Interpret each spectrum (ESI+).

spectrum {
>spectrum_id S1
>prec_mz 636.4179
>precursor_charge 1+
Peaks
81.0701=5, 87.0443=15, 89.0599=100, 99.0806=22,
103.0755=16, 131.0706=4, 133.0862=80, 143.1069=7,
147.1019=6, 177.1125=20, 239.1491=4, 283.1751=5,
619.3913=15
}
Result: C28H62NO14+; most likely C28H58O14 as [M+NH4]+. No structure assigned. Confidence 0.99. RT 328 s.
Assigned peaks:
- 619.3913 C28H59O14+ (loss of NH3)
- 283.1751 C12H27O7+
- 239.1491 C10H23O6+
- 177.1125 C8H17O4+
- 147.1019 C7H15O3+
- 143.1069 C8H15O2+
- 133.0862 C6H13O3+
- 131.0706 C6H11O3+
- 103.0755 C5H11O2+
- 99.0806 C6H11O+
- 89.0599 C4H9O2+
- 87.0443 C4H7O2+
- 81.0701 C6H9+

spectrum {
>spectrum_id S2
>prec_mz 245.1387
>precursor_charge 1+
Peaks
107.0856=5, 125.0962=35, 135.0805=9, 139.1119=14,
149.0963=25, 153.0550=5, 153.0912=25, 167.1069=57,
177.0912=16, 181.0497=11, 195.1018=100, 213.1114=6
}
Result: C12H21O5+; most likely C12H20O5 as [M+H]+. No structure assigned. Confidence 0.89. RT 308 s.
Assigned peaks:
- 195.1018 C11H15O3+ (loss of CH6O2)
- 177.0912 C11H13O2+ (loss of CH8O3)
- 167.1069 C10H15O2+ (loss of C2H6O3)
- 153.0912 C9H13O2+ (loss of C3H8O3)
- 149.0963 C10H13O+ (loss of C2H8O4)
- 139.1119 C9H15O+
- 135.0805 C9H11O+
- 125.0962 C8H13O+
- 107.0856 C8H11+

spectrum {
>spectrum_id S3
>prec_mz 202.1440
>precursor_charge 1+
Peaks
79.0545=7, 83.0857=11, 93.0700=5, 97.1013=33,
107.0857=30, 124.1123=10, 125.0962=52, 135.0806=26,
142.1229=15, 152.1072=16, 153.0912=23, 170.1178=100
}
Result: Composition C10H20NO3+; not identified further. Confidence 1.00. RT 333 s.
Assigned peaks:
- 170.1178 C9H16NO2+ (loss of CH4O)
- 153.0912 C9H13O2+ (loss of CH7NO)
- 152.1072 C9H14NO+ (loss of CH6O2)
- 142.1229 C8H16NO+ (loss of C2H4O2)
- 135.0806 C9H11O+ (loss of CH9NO2)
- 125.0962 C8H13O+ (loss of C2H7NO2)
- 124.1123 C8H14N+ (loss of C2H6O3)
- 107.0857 C8H11+ (loss of C2H9NO3)
- 97.1013 C7H13+
- 93.0700 C7H9+
- 83.0857 C6H11+
- 79.0545 C6H7+

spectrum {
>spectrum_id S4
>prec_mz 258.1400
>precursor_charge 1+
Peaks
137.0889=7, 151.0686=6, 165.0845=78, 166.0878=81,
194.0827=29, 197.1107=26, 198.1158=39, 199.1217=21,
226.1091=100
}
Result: Not annotated. RT 337 s.

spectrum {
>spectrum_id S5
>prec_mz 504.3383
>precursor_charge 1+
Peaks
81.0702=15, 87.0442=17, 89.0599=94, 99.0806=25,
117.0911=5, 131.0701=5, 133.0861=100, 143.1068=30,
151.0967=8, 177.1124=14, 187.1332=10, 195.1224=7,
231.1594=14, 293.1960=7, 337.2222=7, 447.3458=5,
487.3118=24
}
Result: C22H50NO11+; most likely C22H46O11 as [M+NH4]+. No structure assigned. Class: Organooxygen compounds. Confidence 0.99. RT 307 s.
Assigned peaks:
- 487.3118 C22H47O11+ (loss of NH3)
- 231.1594 C12H23O4+
- 195.1224 C8H19O5+
- 187.1332 C10H19O3+
- 177.1124 C8H17O4+
- 151.0967 C6H15O4+
- 143.1068 C8H15O2+
- 133.0861 C6H13O3+
- 131.0701 C6H11O3+
- 117.0911 C6H13O2+
- 99.0806 C6H11O+
- 89.0599 C4H9O2+
- 87.0442 C4H7O2+
- 81.0702 C6H9+

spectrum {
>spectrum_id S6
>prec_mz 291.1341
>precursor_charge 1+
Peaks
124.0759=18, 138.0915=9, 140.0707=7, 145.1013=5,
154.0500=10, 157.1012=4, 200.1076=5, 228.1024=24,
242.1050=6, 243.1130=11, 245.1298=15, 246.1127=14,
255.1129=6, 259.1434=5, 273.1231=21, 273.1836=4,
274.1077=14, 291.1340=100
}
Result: Composition C15H19N2O4+; not identified further. Confidence 1.00. RT 308 s.
Assigned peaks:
- 291.1340 C15H19N2O4+ (precursor)
- 274.1077 C15H16NO4+ (loss of NH3)
- 273.1231 C15H17N2O3+ (loss of H2O)
- 255.1129 C15H15N2O2+ (loss of 2 H2O)
- 246.1127 C14H16NO3+ (loss of CH3NO)
- 243.1130 C14H15N2O2+ (loss of CH4O2)
- 242.1050 C14H14N2O2+•
- 228.1024 C14H14NO2+ (loss of CH5NO2)
- 200.1076 C13H14NO+ (loss of C2H5NO3)
- 157.1012 C12H13+
- 154.0500 C7H8NO3+
- 140.0707 C7H10NO2+
- 138.0915 C8H12NO+
- 124.0759 C7H10NO+

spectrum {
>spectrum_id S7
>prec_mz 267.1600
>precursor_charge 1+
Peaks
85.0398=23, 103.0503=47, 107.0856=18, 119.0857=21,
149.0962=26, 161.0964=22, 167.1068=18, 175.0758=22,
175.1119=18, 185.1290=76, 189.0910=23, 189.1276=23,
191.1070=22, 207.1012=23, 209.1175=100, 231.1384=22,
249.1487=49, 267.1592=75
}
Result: Composition C15H23O4+; not identified further. Confidence 0.99. RT 313 s.
Assigned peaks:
- 267.1592 C15H23O4+ (precursor)
- 249.1487 C15H21O3+ (loss of H2O)
- 231.1384 C15H19O2+ (loss of 2 H2O)
- 209.1175 C12H17O3+ (loss of C3H6O)
- 207.1012 C12H15O3+ (loss of C3H8O)
- 191.1070 C12H15O2+ (loss of C3H8O2)
- 189.1276 C13H17O+ (loss of C2H6O3)
- 189.0910 C12H13O2+ (loss of C3H10O2)
- 175.1119 C12H15O+ (loss of C3H8O3)
- 167.1068 C10H15O2+
- 161.0964 C11H13O+
- 149.0962 C10H13O+
- 119.0857 C9H11+
- 107.0856 C8H11+

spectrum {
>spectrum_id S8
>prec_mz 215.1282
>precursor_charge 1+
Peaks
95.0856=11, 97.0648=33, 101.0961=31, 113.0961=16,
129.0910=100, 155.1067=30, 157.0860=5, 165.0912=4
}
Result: Composition C11H19O4+; not identified further. Confidence 0.99. RT 351 s.
Assigned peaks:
- 165.0912 C10H13O2+ (loss of CH6O2)
- 157.0860 C8H13O3+ (loss of C3H6O)
- 155.1067 C9H15O2+ (loss of C2H4O2)
- 129.0910 C7H13O2+ (loss of C4H6O2)
- 113.0961 C7H13O+
- 101.0961 C6H13O+
- 97.0648 C6H9O+
- 95.0856 C7H11+

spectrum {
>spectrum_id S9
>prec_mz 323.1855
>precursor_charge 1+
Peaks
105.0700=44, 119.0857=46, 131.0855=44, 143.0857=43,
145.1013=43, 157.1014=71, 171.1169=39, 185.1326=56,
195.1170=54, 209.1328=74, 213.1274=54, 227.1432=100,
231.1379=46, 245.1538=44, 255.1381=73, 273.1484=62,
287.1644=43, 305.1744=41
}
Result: C18H27O5+; most likely C18H26O5 as [M+H]+. No structure assigned. Confidence 0.88. RT 352 s.
Assigned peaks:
- 305.1744 C18H25O4+ (loss of H2O)
- 287.1644 C18H23O3+ (loss of 2 H2O)
- 273.1484 C17H21O3+ (loss of CH6O2)
- 255.1381 C17H19O2+ (loss of CH8O3)
- 245.1538 C16H21O2+ (loss of C2H6O3)
- 231.1379 C15H19O2+ (loss of C3H8O3)
- 227.1432 C16H19O+ (loss of C2H8O4)
- 213.1274 C15H17O+
- 209.1328 C16H17+
- 195.1170 C15H15+
- 185.1326 C14H17+
- 171.1169 C13H15+
- 157.1014 C12H13+
- 143.0857 C11H11+
- 119.0857 C9H11+
- 105.0700 C8H9+

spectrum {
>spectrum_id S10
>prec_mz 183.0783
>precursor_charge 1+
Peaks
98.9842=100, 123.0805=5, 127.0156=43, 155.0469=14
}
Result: [M+H]+ of C6H15O4P: Triethyl phosphate, CCOP(=O)(OCC)OCC. Confidence 0.98. RT 321 s.
Assigned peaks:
- 155.0469 C4H12O4P+ (loss of C2H4)
- 127.0156 C2H8O4P+ (loss of C4H8)
- 98.9842 H4O4P+ (loss of C6H12)
Candidates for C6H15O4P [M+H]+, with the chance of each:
- 0.98 Triethyl phosphate, CCOP(=O)(OCC)OCC
- 0.02 something else

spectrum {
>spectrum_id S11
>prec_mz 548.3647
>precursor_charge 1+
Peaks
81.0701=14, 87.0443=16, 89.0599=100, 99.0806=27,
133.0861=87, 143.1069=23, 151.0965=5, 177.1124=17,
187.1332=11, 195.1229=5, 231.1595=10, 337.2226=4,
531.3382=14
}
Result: C24H54NO12+; most likely C24H50O12 as [M+NH4]+. No structure assigned. Class: Organooxygen compounds. Confidence 0.99. RT 316 s.
Assigned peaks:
- 531.3382 C24H51O12+ (loss of NH3)
- 231.1595 C12H23O4+
- 195.1229 C8H19O5+
- 187.1332 C10H19O3+
- 177.1124 C8H17O4+
- 151.0965 C6H15O4+
- 143.1069 C8H15O2+
- 133.0861 C6H13O3+
- 99.0806 C6H11O+
- 89.0599 C4H9O2+
- 87.0443 C4H7O2+
- 81.0701 C6H9+

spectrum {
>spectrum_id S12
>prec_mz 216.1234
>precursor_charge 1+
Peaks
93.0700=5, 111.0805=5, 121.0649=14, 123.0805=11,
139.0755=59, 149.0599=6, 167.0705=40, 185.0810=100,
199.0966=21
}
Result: Composition C10H18NO4+; not identified further. Confidence 1.00. RT 312 s.
Assigned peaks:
- 199.0966 C10H15O4+ (loss of NH3)
- 185.0810 C9H13O4+ (loss of CH5N)
- 167.0705 C9H11O3+ (loss of CH7NO)
- 149.0599 C9H9O2+ (loss of CH9NO2)
- 139.0755 C8H11O2+ (loss of C2H7NO2)
- 123.0805 C8H11O+ (loss of C2H7NO3)
- 121.0649 C8H9O+ (loss of C2H9NO3)
- 111.0805 C7H11O+
- 93.0700 C7H9+

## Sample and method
Source given for the study: environmental samples
Mass spectrometer: Q Exactive
Material: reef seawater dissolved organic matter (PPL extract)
Extract: solid-phase extraction (PPL)
Setting: coral reef, Moorea
Title: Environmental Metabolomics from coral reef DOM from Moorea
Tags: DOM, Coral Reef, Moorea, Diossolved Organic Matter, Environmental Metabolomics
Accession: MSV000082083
